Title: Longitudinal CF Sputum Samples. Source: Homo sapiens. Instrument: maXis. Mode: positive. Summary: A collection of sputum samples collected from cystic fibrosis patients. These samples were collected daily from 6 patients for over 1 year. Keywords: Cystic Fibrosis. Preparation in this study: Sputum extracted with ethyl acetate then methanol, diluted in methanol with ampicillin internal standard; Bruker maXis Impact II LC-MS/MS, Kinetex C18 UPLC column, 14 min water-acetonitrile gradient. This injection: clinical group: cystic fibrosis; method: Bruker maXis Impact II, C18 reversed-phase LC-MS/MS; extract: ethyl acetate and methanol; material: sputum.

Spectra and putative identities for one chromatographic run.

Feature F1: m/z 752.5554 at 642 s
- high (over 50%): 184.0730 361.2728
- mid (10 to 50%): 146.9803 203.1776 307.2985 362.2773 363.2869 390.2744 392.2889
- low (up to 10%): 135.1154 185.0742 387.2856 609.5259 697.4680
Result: Ion formula C43H79NO7P+; adduct and structure open. Class: Glycerophospholipids. Estimated probability 0.93.
Peak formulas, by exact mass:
135.1154 C10H15+
203.1776 C15H23+
307.2985 C21H39O+
361.2728 C23H37O3+
363.2869 C23H39O3+
387.2856 C25H39O3+
390.2744 C20H41NO4P+
392.2889 C20H43NO4P+

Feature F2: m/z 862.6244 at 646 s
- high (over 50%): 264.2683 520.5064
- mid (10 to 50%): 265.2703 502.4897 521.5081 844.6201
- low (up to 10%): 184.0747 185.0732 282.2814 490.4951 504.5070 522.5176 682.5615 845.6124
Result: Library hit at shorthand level: Hex2Cer 18:1;O2/16:0 | C46H87NO13 | [M+H]+.
Peak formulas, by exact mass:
490.4951 C33H64NO+
520.5064 C34H66NO2+

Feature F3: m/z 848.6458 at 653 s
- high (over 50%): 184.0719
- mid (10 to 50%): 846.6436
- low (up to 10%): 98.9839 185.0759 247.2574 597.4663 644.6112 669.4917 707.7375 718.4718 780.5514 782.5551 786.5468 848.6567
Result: ether phosphatidylcholine; PC O-42:6; C50H90NO7P; [M+H]+.
Peak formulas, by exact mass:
98.9839 H4O4P+
848.6567 precursor

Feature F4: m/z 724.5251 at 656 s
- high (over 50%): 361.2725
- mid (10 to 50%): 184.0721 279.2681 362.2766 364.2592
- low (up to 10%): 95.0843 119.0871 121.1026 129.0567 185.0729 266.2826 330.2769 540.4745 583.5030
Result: Ion formula C41H75NO7P+; adduct and structure open. Class: Glycerophospholipids. Estimated probability 0.99.
Peak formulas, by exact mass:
95.0843 C7H11+
266.2826 C18H36N+
330.2769 C22H36NO+
361.2725 C23H37O3+
540.4745 C36H62NO2+
583.5030 C39H67O3+

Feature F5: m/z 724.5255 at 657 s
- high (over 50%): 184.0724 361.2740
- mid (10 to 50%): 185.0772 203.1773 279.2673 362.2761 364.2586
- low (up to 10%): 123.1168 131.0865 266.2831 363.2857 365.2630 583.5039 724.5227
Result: Ion formula C41H75NO7P+; adduct and structure open. Estimated probability 0.99.
Peak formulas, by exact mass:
123.1168 C9H15+
203.1773 C15H23+
266.2831 C18H36N+
279.2673 C19H35O+
361.2740 C26H35N+•
363.2857 C23H39O3+
364.2586 C18H39NO4P+
583.5039 C39H67O3+
724.5227 precursor

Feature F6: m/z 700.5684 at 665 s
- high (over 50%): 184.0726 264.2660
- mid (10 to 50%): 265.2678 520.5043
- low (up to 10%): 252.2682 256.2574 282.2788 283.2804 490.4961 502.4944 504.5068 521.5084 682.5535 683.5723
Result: Fragments are those of a hexosylceramide. Mass fits HexCer 18:1;O2/16:0, C40H77NO8, as [M+H]+. Double-bond positions are not determined.
Peak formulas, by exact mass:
252.2682 C17H34N+
264.2660 C18H34N+
502.4944 C34H64NO+
520.5043 C34H66NO2+
682.5535 C40H76NO7+

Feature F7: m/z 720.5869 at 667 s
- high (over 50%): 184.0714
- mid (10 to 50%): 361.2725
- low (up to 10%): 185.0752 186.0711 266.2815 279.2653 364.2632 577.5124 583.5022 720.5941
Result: [M+H]+ of PC O-32:0, C40H82NO7P (rule-based lipid annotation).
Peak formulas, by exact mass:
361.2725 C23H37O3+

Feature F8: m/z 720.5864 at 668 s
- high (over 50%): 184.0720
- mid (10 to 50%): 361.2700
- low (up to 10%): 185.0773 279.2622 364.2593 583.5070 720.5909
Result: [M+H]+ of PC O-32:0, C40H82NO7P (rule-based lipid annotation). Sum composition; the individual chains are not resolved.
Peak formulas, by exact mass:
361.2700 C23H37O3+
720.5909 precursor
